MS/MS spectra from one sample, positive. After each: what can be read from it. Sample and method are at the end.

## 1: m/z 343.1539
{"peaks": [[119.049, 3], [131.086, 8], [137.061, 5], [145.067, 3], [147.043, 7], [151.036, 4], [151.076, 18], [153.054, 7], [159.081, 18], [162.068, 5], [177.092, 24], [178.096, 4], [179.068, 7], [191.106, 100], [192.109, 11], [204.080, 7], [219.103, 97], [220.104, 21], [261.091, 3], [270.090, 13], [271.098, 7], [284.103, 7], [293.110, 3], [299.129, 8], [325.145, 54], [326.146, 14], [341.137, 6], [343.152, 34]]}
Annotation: Composition C20H23O5+; not identified further. tR 2.9 min.

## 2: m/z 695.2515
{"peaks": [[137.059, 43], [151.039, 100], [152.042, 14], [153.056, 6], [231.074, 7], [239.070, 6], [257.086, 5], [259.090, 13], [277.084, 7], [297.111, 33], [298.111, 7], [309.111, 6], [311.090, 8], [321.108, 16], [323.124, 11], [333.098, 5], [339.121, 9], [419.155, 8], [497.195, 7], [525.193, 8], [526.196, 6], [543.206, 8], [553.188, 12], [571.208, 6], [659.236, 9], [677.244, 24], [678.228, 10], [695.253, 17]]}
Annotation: Peaks explained: 553.188 C33H29O8+, 339.121 C20H19O5+, 311.090 C18H15O5+, 297.111 C18H17O4+, 151.039 C8H7O3+, 137.059 C8H9O2+. Composition C40H39O11+; not identified further. tR 3.4 min.

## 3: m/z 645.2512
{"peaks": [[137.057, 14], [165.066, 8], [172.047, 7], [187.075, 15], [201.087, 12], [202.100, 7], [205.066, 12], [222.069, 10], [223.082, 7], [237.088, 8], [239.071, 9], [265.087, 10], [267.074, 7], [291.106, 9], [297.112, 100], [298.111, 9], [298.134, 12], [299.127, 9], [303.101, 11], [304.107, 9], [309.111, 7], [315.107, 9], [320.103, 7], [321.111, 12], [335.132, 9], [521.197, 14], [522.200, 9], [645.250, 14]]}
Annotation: Unknown. tR 3.5 min.

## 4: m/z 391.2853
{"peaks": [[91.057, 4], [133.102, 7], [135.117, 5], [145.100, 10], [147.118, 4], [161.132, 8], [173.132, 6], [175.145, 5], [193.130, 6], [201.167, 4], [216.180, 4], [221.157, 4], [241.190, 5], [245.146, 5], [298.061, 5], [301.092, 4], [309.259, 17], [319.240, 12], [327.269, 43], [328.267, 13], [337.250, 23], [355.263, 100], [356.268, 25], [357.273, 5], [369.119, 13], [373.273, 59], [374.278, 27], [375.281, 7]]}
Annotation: Fragment formulas: 373.273 C24H37O3+, 355.263 C24H35O2+, 337.250 C24H33O+, 327.269 C23H35O+. Composition C24H39O4+; not identified further. Class: Steroids and steroid derivatives. tR 3.7 min.
Chance of each structure for C24H38O4 [M+H]+: 12-Ketolithocholic acid, CC(CCC(=O)O)C1CCC2C3CCC4CC(O)CCC4(C)C3CC(=O)C12C 23%; CC(CC(O)C(=O)O)C1CCC2C3C(=O)CC4CCCCC4(C)C3CCC12C 12%; 3a,7k-chenodeoxy-cholic-acid, CC(CCC(=O)O)C1CCC2C3C(=O)CC4CC(O)CCC4(C)C3CCC12C 11%; 3beta-Hydroxy-11-oxo-5beta-cholan-24-oic Acid, CC(CCC(=O)O)C1CCC2C3CCC4CC(O)CCC4(C)C3C(=O)CC12C 10%; CC(CC(O)C(=O)O)C1CCC2C3CCC4CCCCC4(C)C3CC(=O)C12C 4%; none of these 40%

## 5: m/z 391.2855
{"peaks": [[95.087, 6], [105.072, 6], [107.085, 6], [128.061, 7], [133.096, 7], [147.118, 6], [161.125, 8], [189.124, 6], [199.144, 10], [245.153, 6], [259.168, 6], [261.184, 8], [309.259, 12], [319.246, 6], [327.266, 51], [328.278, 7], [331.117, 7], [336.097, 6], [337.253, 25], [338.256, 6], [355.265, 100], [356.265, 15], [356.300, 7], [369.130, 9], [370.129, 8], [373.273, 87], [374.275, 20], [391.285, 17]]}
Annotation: Composition C24H39O4+; not identified further. tR 3.7 min.

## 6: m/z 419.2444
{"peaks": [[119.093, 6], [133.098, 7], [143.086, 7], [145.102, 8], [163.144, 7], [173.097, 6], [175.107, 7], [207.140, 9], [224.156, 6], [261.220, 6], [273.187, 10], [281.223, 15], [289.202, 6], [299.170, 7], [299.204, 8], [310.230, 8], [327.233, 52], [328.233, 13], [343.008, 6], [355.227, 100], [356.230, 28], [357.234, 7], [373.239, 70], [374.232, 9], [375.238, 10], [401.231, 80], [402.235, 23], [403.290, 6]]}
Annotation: Fragments: 401.231 C24H33O5+, 355.227 C23H31O3+. Composition C24H35O6+; not identified further. tR 3.8 min.

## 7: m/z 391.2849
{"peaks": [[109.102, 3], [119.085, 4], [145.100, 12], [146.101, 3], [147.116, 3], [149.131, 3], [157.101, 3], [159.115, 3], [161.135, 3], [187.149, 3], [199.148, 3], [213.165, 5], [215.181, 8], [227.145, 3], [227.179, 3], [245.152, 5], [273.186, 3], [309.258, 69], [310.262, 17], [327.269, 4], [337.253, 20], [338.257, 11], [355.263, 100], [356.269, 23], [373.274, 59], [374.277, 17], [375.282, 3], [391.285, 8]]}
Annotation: Fragment formulas: 373.274 C24H37O3+, 355.263 C24H35O2+, 337.253 C24H33O+, 309.258 C23H33+, 245.152 C16H21O2+, 145.100 C11H13+. C24H38O4, seen as [M+H]+. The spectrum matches 12-Ketolithocholic acid, C1CC2C(CC(=O)C3(C)C(C(C)CCC(=O)O)CCC23)C2(C)CCC(O)CC12 (MSI level 2). (Steroids and steroid derivatives). tR 3.9 min.

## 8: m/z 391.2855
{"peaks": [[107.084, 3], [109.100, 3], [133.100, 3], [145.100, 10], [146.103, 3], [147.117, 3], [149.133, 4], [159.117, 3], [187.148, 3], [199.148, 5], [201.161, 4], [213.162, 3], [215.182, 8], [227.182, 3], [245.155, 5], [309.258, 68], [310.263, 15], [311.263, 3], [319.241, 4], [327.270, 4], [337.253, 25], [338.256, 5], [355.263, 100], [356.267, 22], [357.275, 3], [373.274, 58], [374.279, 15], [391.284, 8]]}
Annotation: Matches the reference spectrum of 12-Ketolithocholic acid. Formula C24H38O4, ion [M+H]+, structure CC(CCC(=O)O)C1CCC2C3CCC4CC(O)CCC4(C)C3CC(=O)C12C. Class: Steroids and steroid derivatives. tR 3.9 min.

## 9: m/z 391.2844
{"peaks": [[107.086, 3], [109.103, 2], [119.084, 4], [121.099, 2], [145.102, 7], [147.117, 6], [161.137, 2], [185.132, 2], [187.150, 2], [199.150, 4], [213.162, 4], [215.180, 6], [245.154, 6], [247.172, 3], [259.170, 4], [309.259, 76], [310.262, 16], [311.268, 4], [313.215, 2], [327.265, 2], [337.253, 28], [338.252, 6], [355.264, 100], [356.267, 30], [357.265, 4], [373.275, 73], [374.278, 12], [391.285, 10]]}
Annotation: Losses: H4O2 (two waters) to 355.264. C24H38O4, seen as [M+H]+. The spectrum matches 12-Ketolithocholic acid, CC(CCC(=O)O)C1CCC2C3CCC4CC(O)CCC4(C)C3CC(=O)C12C (MSI level 2). Isomers are not excluded. Class: Lipids and lipid-like molecules > Steroids and steroid derivatives. tR 3.9 min.

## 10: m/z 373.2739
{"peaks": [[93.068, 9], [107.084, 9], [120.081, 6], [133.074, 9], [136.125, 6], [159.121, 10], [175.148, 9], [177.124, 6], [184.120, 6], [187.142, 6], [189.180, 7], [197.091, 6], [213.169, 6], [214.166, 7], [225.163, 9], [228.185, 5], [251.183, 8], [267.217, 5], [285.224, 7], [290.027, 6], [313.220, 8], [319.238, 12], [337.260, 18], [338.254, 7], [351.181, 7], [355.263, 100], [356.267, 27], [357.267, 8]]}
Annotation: Main product ions: 355.263 C24H35O2+, 225.163 C17H21+, 175.148 C13H19+. Composition C24H37O3+; not identified further. Class: Steroids and steroid derivatives. tR 4.2 min.

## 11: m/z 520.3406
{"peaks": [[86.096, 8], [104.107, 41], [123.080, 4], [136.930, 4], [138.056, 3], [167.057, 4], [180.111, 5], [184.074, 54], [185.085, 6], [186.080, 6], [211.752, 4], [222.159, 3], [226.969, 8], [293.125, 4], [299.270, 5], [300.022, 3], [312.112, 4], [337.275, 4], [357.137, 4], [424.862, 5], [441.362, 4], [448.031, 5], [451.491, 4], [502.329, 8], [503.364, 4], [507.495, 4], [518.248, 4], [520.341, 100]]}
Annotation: Lipid: LPC 18:2 (C26H50NO7P, [M+H]+). Double-bond position and branching are not determined. tR 4.5 min.

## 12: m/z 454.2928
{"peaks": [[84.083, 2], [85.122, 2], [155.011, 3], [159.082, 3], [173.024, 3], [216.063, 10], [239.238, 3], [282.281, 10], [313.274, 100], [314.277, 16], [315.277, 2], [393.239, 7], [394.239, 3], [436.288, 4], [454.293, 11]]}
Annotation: lysophosphatidylethanolamine; LPE 16:0; C21H44NO7P; [M+H]+. Branching and the place of the chain on the backbone are not determined. tR 4.7 min.

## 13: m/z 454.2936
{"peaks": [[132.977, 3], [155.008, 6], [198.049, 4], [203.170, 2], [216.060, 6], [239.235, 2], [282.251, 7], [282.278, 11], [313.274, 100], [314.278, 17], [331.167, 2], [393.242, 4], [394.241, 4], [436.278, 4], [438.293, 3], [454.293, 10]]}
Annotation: Fragment formulas: 313.274 C19H37O3+, 282.278 C18H36NO+. Lipid: LPE 16:0 (C21H44NO7P, [M+H]+). The spectrum gives chain length, not branching or attachment site. tR 4.7 min.

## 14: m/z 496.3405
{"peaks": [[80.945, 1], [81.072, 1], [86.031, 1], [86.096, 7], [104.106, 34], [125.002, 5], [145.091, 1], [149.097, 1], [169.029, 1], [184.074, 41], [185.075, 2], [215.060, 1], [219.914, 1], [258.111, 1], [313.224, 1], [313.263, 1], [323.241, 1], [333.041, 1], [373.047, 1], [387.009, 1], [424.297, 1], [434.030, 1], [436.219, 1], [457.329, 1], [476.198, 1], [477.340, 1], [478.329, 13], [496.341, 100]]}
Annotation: Fragments: 478.329 C24H49NO6P+, 184.074 C5H15NO4P+, 104.106 C5H14NO+, 86.096 C5H12N+. Fragments are those of a lysophosphatidylcholine. Mass fits LPC 16:0, C24H50NO7P, as [M+H]+. Branching and the place of the chain on the backbone are not determined. tR 4.8 min.

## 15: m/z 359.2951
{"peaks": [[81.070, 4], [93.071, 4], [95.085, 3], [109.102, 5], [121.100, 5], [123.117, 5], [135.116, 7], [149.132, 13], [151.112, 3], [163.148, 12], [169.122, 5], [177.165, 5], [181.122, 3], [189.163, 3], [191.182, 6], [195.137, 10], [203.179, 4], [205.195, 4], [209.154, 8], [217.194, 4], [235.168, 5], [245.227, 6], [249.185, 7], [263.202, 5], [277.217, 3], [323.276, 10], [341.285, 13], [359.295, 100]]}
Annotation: Fragments: 341.285 C24H37O+, 149.132 C11H17+. Composition C24H39O2+; not identified further. Class: Steroids and steroid derivatives. tR 5.2 min.

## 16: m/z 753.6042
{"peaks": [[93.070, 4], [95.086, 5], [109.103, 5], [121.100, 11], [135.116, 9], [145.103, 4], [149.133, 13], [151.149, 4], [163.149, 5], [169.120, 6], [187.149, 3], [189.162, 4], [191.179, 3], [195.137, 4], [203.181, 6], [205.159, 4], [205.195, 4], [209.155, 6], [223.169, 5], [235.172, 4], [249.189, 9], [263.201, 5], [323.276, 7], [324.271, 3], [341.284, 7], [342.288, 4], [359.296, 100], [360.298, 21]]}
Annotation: Fragments: 359.296 C24H39O2+, 149.133 C11H17+. Composition C48H81O6+; not identified further. Class: Steroids and steroid derivatives. tR 5.2 min.

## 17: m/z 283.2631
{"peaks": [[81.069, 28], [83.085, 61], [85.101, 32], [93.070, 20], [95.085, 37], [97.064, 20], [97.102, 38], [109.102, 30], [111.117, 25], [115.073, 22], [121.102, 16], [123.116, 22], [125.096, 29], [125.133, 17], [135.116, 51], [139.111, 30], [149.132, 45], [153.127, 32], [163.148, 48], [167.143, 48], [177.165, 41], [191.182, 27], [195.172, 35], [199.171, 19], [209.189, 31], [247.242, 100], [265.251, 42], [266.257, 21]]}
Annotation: Composition C18H35O2+; not identified further. tR 5.4 min.

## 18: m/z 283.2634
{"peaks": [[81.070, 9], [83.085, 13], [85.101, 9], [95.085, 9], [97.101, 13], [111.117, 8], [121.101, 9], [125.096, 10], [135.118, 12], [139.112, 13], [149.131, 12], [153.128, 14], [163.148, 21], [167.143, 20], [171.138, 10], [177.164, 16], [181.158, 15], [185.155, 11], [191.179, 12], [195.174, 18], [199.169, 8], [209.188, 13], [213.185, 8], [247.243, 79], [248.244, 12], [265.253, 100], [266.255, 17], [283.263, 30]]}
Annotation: Composition C18H35O2+; not identified further. tR 5.4 min.

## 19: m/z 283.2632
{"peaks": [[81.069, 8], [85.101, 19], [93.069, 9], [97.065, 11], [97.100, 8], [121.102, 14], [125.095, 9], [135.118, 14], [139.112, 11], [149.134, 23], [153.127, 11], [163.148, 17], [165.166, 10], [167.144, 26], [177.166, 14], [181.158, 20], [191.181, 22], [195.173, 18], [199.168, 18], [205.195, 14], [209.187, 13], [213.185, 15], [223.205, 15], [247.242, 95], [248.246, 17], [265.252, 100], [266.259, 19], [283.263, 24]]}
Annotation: Composition C18H35O2+; not identified further. tR 5.5 min.

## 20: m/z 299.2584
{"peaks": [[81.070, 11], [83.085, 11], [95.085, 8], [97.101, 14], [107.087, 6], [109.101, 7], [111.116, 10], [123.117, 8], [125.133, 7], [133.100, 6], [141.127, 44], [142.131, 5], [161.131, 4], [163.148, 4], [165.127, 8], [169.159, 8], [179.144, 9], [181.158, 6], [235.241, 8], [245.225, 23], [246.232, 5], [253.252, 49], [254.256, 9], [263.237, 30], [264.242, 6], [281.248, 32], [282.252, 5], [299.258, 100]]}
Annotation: Composition C18H35O3+; not identified further. Class: Fatty Acyls. tR 5.6 min.

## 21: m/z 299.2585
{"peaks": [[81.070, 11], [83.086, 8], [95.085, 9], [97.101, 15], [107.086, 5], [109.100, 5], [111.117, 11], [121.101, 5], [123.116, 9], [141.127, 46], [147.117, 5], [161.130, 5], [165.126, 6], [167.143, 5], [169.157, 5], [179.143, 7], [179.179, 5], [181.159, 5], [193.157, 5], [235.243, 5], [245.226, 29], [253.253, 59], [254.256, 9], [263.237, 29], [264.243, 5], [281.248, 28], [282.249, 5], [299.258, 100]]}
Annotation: Composition C18H35O3+; not identified further. Class: Fatty Acyls. tR 5.6 min.

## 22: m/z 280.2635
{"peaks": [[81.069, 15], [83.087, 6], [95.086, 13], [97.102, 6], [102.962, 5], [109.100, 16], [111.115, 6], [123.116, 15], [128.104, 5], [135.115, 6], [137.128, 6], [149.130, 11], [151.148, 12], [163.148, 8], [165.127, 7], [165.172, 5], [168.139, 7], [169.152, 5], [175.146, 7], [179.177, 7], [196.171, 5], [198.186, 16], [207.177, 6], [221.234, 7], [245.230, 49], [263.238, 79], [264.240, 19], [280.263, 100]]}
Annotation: Fragments: 263.238 C18H31O+, 198.186 C12H24NO+, 109.100 C8H13+, 81.069 C6H9+. Composition C18H34NO+; not identified further. tR 5.8 min.
